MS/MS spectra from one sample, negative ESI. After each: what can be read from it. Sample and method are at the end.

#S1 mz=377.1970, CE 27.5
  (57.0345;8) C3H5O-
  (151.1131;24) C10H15O-
  (179.0712;9) C10H11O3-
  (219.1755;10) C15H23O-
  (221.1535;7)
  (247.1341;13) C15H19O3-
  (265.1445;15) C15H21O4-
  (289.2174;100) C19H29O2-
  (290.2212;13)
  (377.1961;38) C21H29O6- precursor
Composition C21H29O6-; not identified further.

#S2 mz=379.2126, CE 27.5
  (57.0345;3) C3H5O-
  (111.0454;3) C6H7O2-
  (123.0818;9) C8H11O-
  (141.0925;3) C8H13O2-
  (191.1084;3) C12H15O2-
  (259.1703;3) C17H23O2-
  (303.1602;41) C18H23O4-
  (304.1632;5)
  (361.2020;24) C21H29O5-
  (379.2128;100) C21H31O6- precursor
C21H31O6-; most likely C21H32O6 as [M-H]-. No structure assigned.

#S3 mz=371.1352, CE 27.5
  (165.0923;19) C10H13O2-
  (179.1080;9) C11H15O2-
  (191.0715;9) C11H11O3-
  (205.0871;11) C12H13O3-
  (209.0822;11) C11H13O4-
  (233.0820;100) C13H13O4-
  (251.0925;71) C13H15O5-
  (263.0925;58) C14H15O5-
  (281.1032;24) C14H17O6-
  (371.1350;60) C17H23O9- precursor
C17H23O9-; most likely C17H24O9 as [M-H]-. No structure assigned.
Chance of each structure for C17H24O9 [M-H]-: O=C(O)CCCCc1cc(O)c(C2OC(CO)C(O)C(O)C2O)c(O)c1 (in silico) 19%; something else 81%

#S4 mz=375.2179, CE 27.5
  (99.0817;4) C6H11O-
  (125.0609;3) C7H9O2-
  (195.0664;5) C10H11O4-
  (197.0821;9) C10H13O4-
  (238.0849;3) C12H14O5-•
  (245.1180;5) C15H17O3-
  (288.1371;5) C17H20O4-•
  (289.1452;4) C17H21O4-
  (357.2073;11) C22H29O4-
  (375.2178;100) C22H31O5- precursor
Composition C22H31O5-; not identified further.

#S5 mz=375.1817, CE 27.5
  (57.0345;5) C3H5O-
  (111.0454;100) C6H7O2-
  (123.0818;5) C8H11O-
  (137.0975;6) C9H13O-
  (289.1808;5) C18H25O3-
  (331.1919;7) C20H27O4-
  (375.1815;49) C21H27O6- precursor
Composition C21H27O6-; not identified further. Likely class: Prenol lipids.

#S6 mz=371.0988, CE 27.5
  (59.0138;12) C2H3O2-
  (71.0139;12) C3H3O2-
  (75.0088;13) C2H3O3-
  (85.0296;16) C4H5O2-
  (99.0089;8) C4H3O3-
  (113.0247;20) C5H5O3-
  (121.0297;72) C7H5O2-
  (165.0922;100) C10H13O2-
  (249.0615;58) C9H13O8-
  (371.0969;43) C16H19O10- precursor
Composition C16H19O10-; not identified further. Likely class: Organooxygen compounds.

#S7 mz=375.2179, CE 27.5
  (167.0351;5) C8H7O4-
  (182.0223;23) C8H6O5-•
  (238.0846;100) C12H14O5-•
  (239.0882;6)
  (375.2179;18) C22H31O5- precursor
Composition C22H31O5-; not identified further. Likely class: Organooxygen compounds.

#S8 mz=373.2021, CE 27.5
  (124.0165;5)
  (135.0818;9) C9H11O-
  (137.0246;80) C7H5O3-
  (165.0195;4) C8H5O4-
  (179.0351;5) C9H7O4-
  (276.1368;9) C16H20O4-•
  (304.1316;9) C17H20O5-•
  (345.2067;7) C21H29O4-
  (373.2022;100) C22H29O5- precursor
Composition C22H29O5-; not identified further.

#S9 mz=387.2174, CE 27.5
  (193.0507;6) C10H9O4-
  (233.0821;3) C13H13O4-
  (247.0975;20) C14H15O4-
  (248.1031;3)
  (259.0978;4) C15H15O4-
  (261.1131;21) C15H17O4-
  (287.1292;5) C17H19O4-
  (303.1240;4) C17H19O5-
  (318.1475;16) C18H22O5-•
  (387.2177;100) C23H31O5- precursor
C23H31O5-; most likely C23H32O5 as [M-H]-. No structure assigned.

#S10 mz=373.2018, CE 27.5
  (109.0296;7) C6H5O2-
  (125.0612;3) C7H9O2-
  (135.0820;4) C9H11O-
  (137.0246;23) C7H5O3-
  (179.0355;4) C9H7O4-
  (193.0871;11) C11H13O3-
  (276.1369;4) C16H20O4-•
  (304.1313;10) C17H20O5-•
  (345.2081;4) C21H29O4-
  (373.2014;100) C22H29O5- precursor
Composition C22H29O5-; not identified further.

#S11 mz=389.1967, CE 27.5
  (59.0138;4) C2H3O2-
  (69.8948;4)
  (125.0611;66) C7H9O2-
  (137.0975;3) C9H13O-
  (197.0827;4) C10H13O4-
  (305.1408;3) C17H21O5-
  (329.2128;5)
  (345.2070;3) C21H29O4-
  (389.1956;100) C22H29O6- precursor
Composition C22H29O6-; not identified further.

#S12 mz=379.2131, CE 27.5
  (57.0345;6) C3H5O-
  (59.0139;5) C2H3O2-
  (71.0503;11) C4H7O-
  (85.0296;54) C4H5O2-
  (99.0817;22) C6H11O-
  (101.0611;5) C5H9O2-
  (127.0769;9) C7H11O2-
  (165.1288;4) C11H17O-
  (169.0872;39) C9H13O3-
  (379.2137;100) C21H31O6- precursor
C21H31O6-; most likely C21H32O6 as [M-H]-. No structure assigned. Likely class: Prenol lipids.

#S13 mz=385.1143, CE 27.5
  (59.0138;18) C2H3O2-
  (71.0139;23) C3H3O2-
  (75.0088;16) C2H3O3-
  (85.0296;22) C4H5O2-
  (91.0555;20) C7H7-
  (113.0247;33) C5H5O3-
  (121.0298;24) C7H5O2-
  (249.0616;33) C9H13O8-
  (267.0721;100) C9H15O9-
  (385.1141;49) C17H21O10- precursor
C17H21O10-; most likely C17H22O10 as [M-H]-. No structure assigned. Likely class: Organooxygen compounds.
Chance of each structure for C17H22O10 [M-H]-: O=C(Cc1ccccc1)OCC(O)COC1OC(C(=O)O)C(O)C(O)C1O (in silico) 12%; O=C(Cc1ccccc1)OCC(CO)OC1OC(C(=O)O)C(O)C(O)C1O (in silico) 3%; something else 85%

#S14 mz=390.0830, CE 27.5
  (85.0296;33) C4H5O2-
  (87.0089;31) C3H3O3-
  (125.0609;14) C7H9O2-
  (169.0873;42)
  (181.0511;13) C9H9O4-
  (196.0975;10)
  (209.0821;38)
  (283.0246;25)
  (291.1972;9)
  (327.0874;100)
Ion C18H16NO9-; neutral C18H17NO9, RDBE 11; structure open.

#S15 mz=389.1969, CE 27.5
  (57.0345;9) C3H5O-
  (99.0817;7) C6H11O-
  (125.0610;22) C7H9O2-
  (129.0924;9) C7H13O2-
  (195.0663;12) C10H11O4-
  (197.1548;22) C12H21O2-
  (209.1183;9) C12H17O3-
  (345.2072;26) C21H29O4-
  (347.1864;32) C20H27O5-
  (389.1968;100) C22H29O6- precursor
Composition C22H29O6-; not identified further.

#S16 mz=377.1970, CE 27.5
  (85.0295;1) C4H5O2-
  (111.0453;3) C6H7O2-
  (139.0766;3) C8H11O2-
  (183.0665;14) C9H11O4-
  (191.0346;1) C10H7O4-
  (234.0901;3) C13H14O4-•
  (265.1440;2) C15H21O4-
  (317.1765;2) C19H25O4-
  (359.1864;7) C21H27O5-
  (377.1969;100) C21H29O6- precursor
Composition C21H29O6-; not identified further.

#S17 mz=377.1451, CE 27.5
  (59.0138;30) C2H3O2-
  (71.0139;30) C3H3O2-
  (75.0088;27) C2H3O3-
  (85.0296;30) C4H5O2-
  (99.0090;15) C4H3O3-
  (113.0247;47) C5H5O3-
  (127.0767;36) C7H11O2-
  (249.0615;36) C9H13O8-
  (267.0720;78) C9H15O9-
  (377.1452;100) C16H25O10- precursor
Composition C16H25O10-; not identified further.

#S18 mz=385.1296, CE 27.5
  (125.0247;69) C6H5O3-
  (137.0246;100) C7H5O3-
  (164.0118;32)
  (165.0195;84) C8H5O4-
  (167.0351;43) C8H7O4-
  (175.0765;36) C11H11O2-
  (229.0869;34) C14H13O3-
  (323.1292;35) C20H19O4-
  (367.1187;83) C21H19O6-
  (385.1291;49) C21H21O7- precursor
C21H21O7-; most likely C21H22O7 as [M-H]-. No structure assigned.

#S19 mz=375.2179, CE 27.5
  (57.0345;7) C3H5O-
  (109.0661;8) C7H9O-
  (111.0454;100) C6H7O2-
  (125.0611;7) C7H9O2-
  (137.0975;8) C9H13O-
  (193.1236;7) C12H17O2-
  (291.1602;9) C17H23O4-
  (331.1923;9) C20H27O4-
  (357.2075;35) C22H29O4-
  (375.2186;66) C22H31O5- precursor
Composition C22H31O5-; not identified further.

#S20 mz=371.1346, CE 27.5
  (71.0139;4) C3H3O2-
  (85.0296;5) C4H5O2-
  (121.0297;15) C7H5O2-
  (121.1025;7) C9H13-
  (123.0818;11) C8H11O-
  (165.0923;100) C10H13O2-
  (166.0957;7)
  (191.0715;6) C11H11O3-
  (249.0614;10) C9H13O8-
  (371.1359;49) C17H23O9- precursor
C17H23O9-; most likely C17H24O9 as [M-H]-. No structure assigned.

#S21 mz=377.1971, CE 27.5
  (85.0659;4) C5H9O-
  (109.0297;5) C6H5O2-
  (111.0455;4) C6H7O2-
  (179.0715;19) C10H11O3-
  (195.0663;4) C10H11O4-
  (197.0820;11) C10H13O4-
  (224.0689;7) C11H12O5-•
  (321.1710;5) C18H25O5-
  (359.1865;16) C21H27O5-
  (377.1970;100) C21H29O6- precursor
Composition C21H29O6-; not identified further.

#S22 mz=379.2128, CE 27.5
  (57.0345;4) C3H5O-
  (85.0660;2) C5H9O-
  (111.0453;4) C6H7O2-
  (123.0818;12) C8H11O-
  (141.0923;3) C8H13O2-
  (149.0974;4) C10H13O-
  (303.1602;33) C18H23O4-
  (304.1635;4)
  (361.2021;17) C21H29O5-
  (379.2128;100) C21H31O6- precursor
C21H31O6-; most likely C21H32O6 as [M-H]-. No structure assigned.

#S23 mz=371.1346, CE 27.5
  (121.0298;7) C7H5O2-
  (121.1025;6) C9H13-
  (123.0818;9) C8H11O-
  (165.0922;100) C10H13O2-
  (166.0956;6)
  (191.0715;7) C11H11O3-
  (249.0613;7) C9H13O8-
  (371.1352;61) C17H23O9- precursor
C17H23O9-; most likely C17H24O9 as [M-H]-. No structure assigned.

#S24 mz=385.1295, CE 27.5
  (121.0297;7) C7H5O2-
  (122.0377;21) C7H6O2-•
  (125.0247;9) C6H5O3-
  (137.0247;76) C7H5O3-
  (150.0327;9)
  (164.0119;11)
  (165.0196;100) C8H5O4-
  (179.0353;10) C9H7O4-
  (288.0639;37) C15H12O6-•
  (385.1296;11) C21H21O7- precursor
C21H21O7-; most likely C21H22O7 as [M-H]-. No structure assigned.

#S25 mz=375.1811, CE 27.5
  (111.0454;100) C6H7O2-
  (123.0818;8) C8H11O-
  (137.0972;6) C9H13O-
  (141.0197;9) C6H5O4-
  (167.0352;7) C8H7O4-
  (195.0300;7) C9H7O5-
  (211.0613;21) C10H11O5-
  (214.0483;10)
  (331.1917;6) C20H27O4-
  (375.1811;92) C21H27O6- precursor
Composition C21H27O6-; not identified further.

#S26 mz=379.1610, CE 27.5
  (59.0138;68) C2H3O2-
  (71.0138;5) C3H3O2-
  (89.0244;5) C3H5O3-
  (101.0247;4) C4H5O3-
  (113.0246;5) C5H5O3-
  (139.0764;4) C8H11O2-
  (157.0872;100) C8H13O3-
  (158.0911;5)
Composition C16H27O10-; not identified further.

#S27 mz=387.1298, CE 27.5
  (59.0138;7) C2H3O2-
  (71.0139;7) C3H3O2-
  (125.0246;20) C6H5O3-
  (151.0039;7)
  (151.0767;20) C9H11O2-
  (151.1127;6) C10H15O-
  (195.0663;100) C10H11O4-
  (207.0663;37) C11H11O4-
  (225.0770;10) C11H13O5-
  (357.1189;7) C16H21O9-
C17H23O10-; most likely C17H24O10 as [M-H]-. No structure assigned.

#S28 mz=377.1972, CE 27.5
  (85.0660;5) C5H9O-
  (111.0454;4) C6H7O2-
  (179.0719;5) C10H11O3-
  (183.0663;3) C9H11O4-
  (197.0823;4) C10H13O4-
  (224.0691;19) C11H12O5-•
  (265.1447;4) C15H21O4-
  (321.1714;4) C18H25O5-
  (359.1867;17) C21H27O5-
  (377.1971;100) C21H29O6- precursor
Composition C21H29O6-; not identified further.

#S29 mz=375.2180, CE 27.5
  (125.0609;6) C7H9O2-
  (137.0975;11) C9H13O-
  (155.1081;4) C9H15O2-
  (221.0818;4) C12H13O4-
  (235.0976;12) C13H15O4-
  (273.1500;3) C17H21O3-
  (313.2173;4) C21H29O2-
  (357.2073;49) C22H29O4-
  (358.2103;5)
  (375.2187;100) C22H31O5- precursor
Composition C22H31O5-; not identified further.

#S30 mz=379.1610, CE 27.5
  (59.0138;66) C2H3O2-
  (71.0139;5) C3H3O2-
  (89.0245;4) C3H5O3-
  (113.0247;5) C5H5O3-
  (127.0770;4) C7H11O2-
  (139.0767;4) C8H11O2-
  (157.0872;100) C8H13O3-
  (158.0906;4)
Composition C16H27O10-; not identified further.

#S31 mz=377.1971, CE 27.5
  (111.0454;5) C6H7O2-
  (183.0664;20) C9H11O4-
  (191.0351;4) C10H7O4-
  (219.0663;5) C12H11O4-
  (234.0898;15) C13H14O4-•
  (265.1443;4) C15H21O4-
  (293.1394;4) C16H21O5-
  (317.1763;4) C19H25O4-
  (359.1865;14) C21H27O5-
  (377.1970;100) C21H29O6- precursor
Composition C21H29O6-; not identified further.

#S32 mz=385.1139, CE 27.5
  (59.0146;17) C2H3O2-
  (71.0148;19) C3H3O2-
  (75.0097;11) C2H3O3-
  (85.0306;22) C4H5O2-
  (87.0099;8)
  (113.0247;29) C5H5O3-
  (181.0509;7) C9H9O4-
  (249.0614;9) C9H13O8-
  (267.0719;100) C9H15O9-
  (385.1121;26) C17H21O10- precursor
C17H21O10-; most likely C17H22O10 as [M-H]-. No structure assigned. Likely class: Organooxygen compounds.
Chance of each structure for C17H22O10 [M-H]-: O=C(Cc1ccccc1)OCC(O)COC1OC(C(=O)O)C(O)C(O)C1O (in silico) 12%; O=C(Cc1ccccc1)OCC(CO)OC1OC(C(=O)O)C(O)C(O)C1O (in silico) 3%; something else 85%

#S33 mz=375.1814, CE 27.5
  (57.0345;6) C3H5O-
  (85.0659;8) C5H9O-
  (111.0453;23) C6H7O2-
  (181.0508;11) C9H9O4-
  (243.1390;6) C16H19O2-
  (263.1285;6) C15H19O4-
  (313.1807;7) C20H25O3-
  (331.1915;26) C20H27O4-
  (333.1707;34) C19H25O5-
  (375.1810;100) C21H27O6- precursor
Composition C21H27O6-; not identified further.

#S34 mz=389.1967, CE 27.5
  (57.0345;7) C3H5O-
  (99.0818;6) C6H11O-
  (125.0611;26) C7H9O2-
  (125.0972;5) C8H13O-
  (177.0923;6) C11H13O2-
  (195.0665;9) C10H11O4-
  (327.1971;6) C21H27O3-
  (345.2072;22) C21H29O4-
  (347.1863;24) C20H27O5-
  (389.1965;100) C22H29O6- precursor
Composition C22H29O6-; not identified further.

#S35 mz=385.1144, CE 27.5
  (59.0138;22) C2H3O2-
  (61.9883;15)
  (71.0139;22) C3H3O2-
  (85.0296;23) C4H5O2-
  (113.0247;34) C5H5O3-
  (120.9968;13)
  (223.0614;19) C11H11O5-
  (263.0561;23) C13H11O6-
  (267.0720;100) C9H15O9-
  (385.1130;26) C17H21O10- precursor
Composition C17H21O10-; not identified further. Likely class: Organooxygen compounds.

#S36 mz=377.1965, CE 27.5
  (111.0454;8) C6H7O2-
  (151.0403;13) C8H7O3-
  (203.0715;6) C12H11O3-
  (207.0664;4) C11H11O4-
  (221.0821;100) C12H13O4-
  (222.0899;5)
  (315.1967;4) C20H27O3-
  (317.1758;8) C19H25O4-
  (319.1552;7) C18H23O5-
  (377.1948;13) C21H29O6- precursor
Composition C21H29O6-; not identified further.

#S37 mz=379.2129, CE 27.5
  (57.0345;5) C3H5O-
  (111.0453;3) C6H7O2-
  (123.0818;17) C8H11O-
  (141.0924;3) C8H13O2-
  (149.0974;4) C10H13O-
  (209.0818;5) C11H13O4-
  (221.0822;2) C12H13O4-
  (303.1599;2) C18H23O4-
  (309.1704;2) C17H25O5-
  (379.2126;100) C21H31O6- precursor
C21H31O6-; most likely C21H32O6 as [M-H]-. No structure assigned.
Chance of each structure for C21H32O6 [M-H]-: CC(C)CC(=O)C1=C(O)C2(O)C(CC3C(C)(C)C(C(C)(C)O)CC32O)C1=O 28%; CCC(C)C(=O)C1=C(O)C2(O)C(CC3C(C)(C)C(C(C)(C)O)CC32O)C1=O 6%; something else 66%

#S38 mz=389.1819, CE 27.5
  (59.0138;5) C2H3O2-
  (165.1286;19) C11H17O-
  (183.1392;74) C11H19O2-
  (184.1426;5)
  (227.1290;100) C12H19O4-
  (228.1322;8)
C18H29O9-; most likely C18H30O9 as [M-H]-. No structure assigned.

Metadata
Source given for the study: Hypericum longistylum
MS platform: Q Exactive
Project: Reference metabolome of Hypericum longistylum, several tissues, redundant spectra removed
